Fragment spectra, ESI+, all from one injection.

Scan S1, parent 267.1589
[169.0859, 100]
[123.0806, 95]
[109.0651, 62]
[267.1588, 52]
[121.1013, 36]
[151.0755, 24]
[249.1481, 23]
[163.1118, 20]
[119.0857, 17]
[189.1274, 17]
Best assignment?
Fragment formulas: 169.0859 C9H13O3+, 109.0651 C7H9O+. The ion is C15H23O4+. Observed at 6.9 min.

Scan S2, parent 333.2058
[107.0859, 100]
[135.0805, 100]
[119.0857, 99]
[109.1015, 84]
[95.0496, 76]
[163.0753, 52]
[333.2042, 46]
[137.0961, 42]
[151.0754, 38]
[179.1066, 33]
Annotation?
Fragments: 163.0753 C10H11O2+, 135.0805 C9H11O+, 119.0857 C9H11+, 109.1015 C8H13+, 107.0859 C8H11+, 95.0496 C6H7O+. The ion is C20H29O4+. Observed at 7.4 min.

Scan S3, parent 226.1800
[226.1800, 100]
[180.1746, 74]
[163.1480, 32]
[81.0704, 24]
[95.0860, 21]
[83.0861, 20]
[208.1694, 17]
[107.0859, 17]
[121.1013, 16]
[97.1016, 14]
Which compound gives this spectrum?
Assigned ions: 208.1694 C13H22NO+, 180.1746 C12H22N+, 163.1480 C12H19+, 95.0860 C7H11+, 83.0861 C6H11+, 81.0704 C6H9+. The ion is C13H24NO2+. Observed at 7.4 min.
Chance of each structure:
13-amino-13-oxotridecanoic acid, NC(=O)CCCCCCCCCCCC(=O)O as [M+H-H2O]+ (in silico) 9%
azacyclotetradecane-2,14-dione, O=C1CCCCCCCCCCCC(=O)N1 as [M+H]+ 3%
12-(methylamino)-12-oxododecanoic acid, CNC(=O)CCCCCCCCCCC(=O)O as [M+H-H2O]+ 3%
none of these 85%

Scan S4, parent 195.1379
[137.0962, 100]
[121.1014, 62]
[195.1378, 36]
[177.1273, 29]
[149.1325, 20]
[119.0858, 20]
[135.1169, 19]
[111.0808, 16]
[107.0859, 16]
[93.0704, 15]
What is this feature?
Fragments: 177.1273 C12H17O+, 149.1325 C11H17+, 135.1169 C10H15+, 119.0858 C9H11+, 111.0808 C7H11O+, 107.0859 C8H11+. The ion is C12H19O2+. Observed at 6.8 min.

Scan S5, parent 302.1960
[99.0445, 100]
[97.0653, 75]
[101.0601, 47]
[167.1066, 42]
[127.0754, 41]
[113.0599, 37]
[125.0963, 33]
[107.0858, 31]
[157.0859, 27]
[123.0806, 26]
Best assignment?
Peaks explained: 167.1066 C10H15O2+, 101.0601 C5H9O2+, 99.0445 C5H7O2+, 97.0653 C6H9O+. The ion is C15H28NO5+. Observed at 7.6 min.

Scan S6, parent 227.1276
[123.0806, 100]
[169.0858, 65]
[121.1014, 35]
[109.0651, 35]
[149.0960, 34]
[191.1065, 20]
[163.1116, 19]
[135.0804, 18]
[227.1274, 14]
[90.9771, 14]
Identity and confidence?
Peaks explained: 191.1065 C12H15O2+, 169.0858 C9H13O3+, 163.1116 C11H15O+, 149.0960 C10H13O+, 135.0804 C9H11O+, 109.0651 C7H9O+. The ion is C12H19O4+. Observed at 7.1 min.

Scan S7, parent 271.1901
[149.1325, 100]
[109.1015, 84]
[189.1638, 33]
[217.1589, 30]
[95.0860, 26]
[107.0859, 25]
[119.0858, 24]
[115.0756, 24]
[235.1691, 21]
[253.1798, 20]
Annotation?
Peaks explained: 149.1325 C11H17+, 109.1015 C8H13+. Likely formula C15H26O4 ([M+H]+, ion C15H27O4+). Observed at 7.6 min.

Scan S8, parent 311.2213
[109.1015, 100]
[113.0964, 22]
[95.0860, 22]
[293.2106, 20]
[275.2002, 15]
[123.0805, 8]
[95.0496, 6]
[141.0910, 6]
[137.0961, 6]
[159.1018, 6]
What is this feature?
Main product ions: 113.0964 C7H13O+, 109.1015 C8H13+. Best ion formula, uncertain: C18H31O4+. Observed at 6.8 min.

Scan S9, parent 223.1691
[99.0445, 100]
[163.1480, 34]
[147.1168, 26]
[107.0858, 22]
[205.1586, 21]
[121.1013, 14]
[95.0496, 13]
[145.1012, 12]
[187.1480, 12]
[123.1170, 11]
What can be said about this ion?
Fragment formulas: 205.1586 C14H21O+, 163.1480 C12H19+, 147.1168 C11H15+, 107.0858 C8H11+, 99.0445 C5H7O2+, 95.0496 C6H7O+. Likely formula C14H22O2 ([M+H]+, ion C14H23O2+). Observed at 7.7 min.

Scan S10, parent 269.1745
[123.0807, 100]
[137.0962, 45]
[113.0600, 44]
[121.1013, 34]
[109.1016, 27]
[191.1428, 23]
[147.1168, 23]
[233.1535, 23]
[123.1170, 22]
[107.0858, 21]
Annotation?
Main product ions: 113.0600 C6H9O2+, 109.1016 C8H13+. The ion is C15H25O4+. Observed at 7.2 min.

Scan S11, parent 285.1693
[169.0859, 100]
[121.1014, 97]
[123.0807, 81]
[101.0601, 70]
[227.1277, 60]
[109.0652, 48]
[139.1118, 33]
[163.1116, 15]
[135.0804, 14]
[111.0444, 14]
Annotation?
Likely formula C15H24O5 ([M+H]+, ion C15H25O5+). Observed at 7.1 min.

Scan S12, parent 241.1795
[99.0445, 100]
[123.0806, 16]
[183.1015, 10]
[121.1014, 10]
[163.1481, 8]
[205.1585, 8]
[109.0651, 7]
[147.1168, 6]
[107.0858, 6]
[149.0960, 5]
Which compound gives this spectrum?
Peaks explained: 183.1015 C10H15O3+, 99.0445 C5H7O2+. The ion is C14H25O3+. Observed at 7.6 min.

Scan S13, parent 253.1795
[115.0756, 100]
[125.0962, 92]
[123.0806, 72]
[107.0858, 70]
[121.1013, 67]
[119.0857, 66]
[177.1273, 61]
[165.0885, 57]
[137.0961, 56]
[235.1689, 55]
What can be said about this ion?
Peaks explained: 125.0962 C8H13O+, 115.0756 C6H11O2+. Likely formula C15H24O3 ([M+H]+, ion C15H25O3+). Observed at 6.9 min.

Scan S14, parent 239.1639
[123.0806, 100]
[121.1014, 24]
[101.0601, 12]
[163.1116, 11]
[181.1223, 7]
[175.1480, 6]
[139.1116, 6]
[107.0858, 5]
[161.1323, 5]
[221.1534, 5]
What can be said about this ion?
Main product ions: 163.1116 C11H15O+, 101.0601 C5H9O2+. The ion is C14H23O3+. Observed at 6.8 min.

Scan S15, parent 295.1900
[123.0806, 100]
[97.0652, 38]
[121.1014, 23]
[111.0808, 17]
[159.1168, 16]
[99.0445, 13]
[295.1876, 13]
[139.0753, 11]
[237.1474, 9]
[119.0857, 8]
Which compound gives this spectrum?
Fragments: 111.0808 C7H11O+, 97.0652 C6H9O+. The ion is C17H27O4+. Observed at 7.8 min.

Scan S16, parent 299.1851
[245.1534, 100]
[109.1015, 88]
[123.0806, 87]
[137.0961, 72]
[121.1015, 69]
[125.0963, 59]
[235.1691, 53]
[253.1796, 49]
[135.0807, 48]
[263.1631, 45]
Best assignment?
Fragments: 245.1534 C16H21O2+, 235.1691 C15H23O2+, 125.0963 C8H13O+, 109.1015 C8H13+. The ion is C16H27O5+. Observed at 7.2 min.

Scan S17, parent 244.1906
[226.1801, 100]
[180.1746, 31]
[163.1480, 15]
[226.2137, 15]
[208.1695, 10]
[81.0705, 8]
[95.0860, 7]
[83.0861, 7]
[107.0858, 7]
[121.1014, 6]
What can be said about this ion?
Main product ions: 226.1801 C13H24NO2+, 208.1695 C13H22NO+, 180.1746 C12H22N+, 163.1480 C12H19+, 95.0860 C7H11+, 81.0705 C6H9+. Likely formula C13H25NO3 ([M+H]+, ion C13H26NO3+). Likely class: Fatty Acyls. Observed at 7.5 min.
Chance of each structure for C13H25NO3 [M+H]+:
13-amino-13-oxotridecanoic acid, NC(=O)CCCCCCCCCCCC(=O)O (in silico) 21%
none of these 79%

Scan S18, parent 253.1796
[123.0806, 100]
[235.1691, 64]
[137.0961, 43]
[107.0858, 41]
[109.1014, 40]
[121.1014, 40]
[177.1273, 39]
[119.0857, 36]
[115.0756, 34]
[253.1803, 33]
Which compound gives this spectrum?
Fragment formulas: 235.1691 C15H23O2+, 109.1014 C8H13+, 107.0858 C8H11+. The ion is C15H25O3+. Observed at 7.7 min.

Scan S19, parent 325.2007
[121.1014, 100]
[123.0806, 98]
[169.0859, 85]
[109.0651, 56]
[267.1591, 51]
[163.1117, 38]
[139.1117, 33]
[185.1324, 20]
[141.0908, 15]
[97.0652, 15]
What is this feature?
Fragment formulas: 267.1591 C15H23O4+, 169.0859 C9H13O3+, 163.1117 C11H15O+, 141.0908 C8H13O2+, 139.1117 C9H15O+, 109.0651 C7H9O+. The ion is C18H29O5+. Observed at 7.7 min.

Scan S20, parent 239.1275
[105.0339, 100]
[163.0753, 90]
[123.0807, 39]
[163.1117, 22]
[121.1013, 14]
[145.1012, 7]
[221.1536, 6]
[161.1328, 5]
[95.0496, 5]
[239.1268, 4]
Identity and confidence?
Peaks explained: 163.1117 C11H15O+, 163.0753 C10H11O2+, 145.1012 C11H13+, 105.0339 C7H5O+. Likely formula C13H18O4 ([M+H]+, ion C13H19O4+). Likely class: Benzene and substituted derivatives. Observed at 7.4 min.

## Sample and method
Source given for the study: environmental samples
Instrument: Q Exactive
Run details: method: positive mode
Title: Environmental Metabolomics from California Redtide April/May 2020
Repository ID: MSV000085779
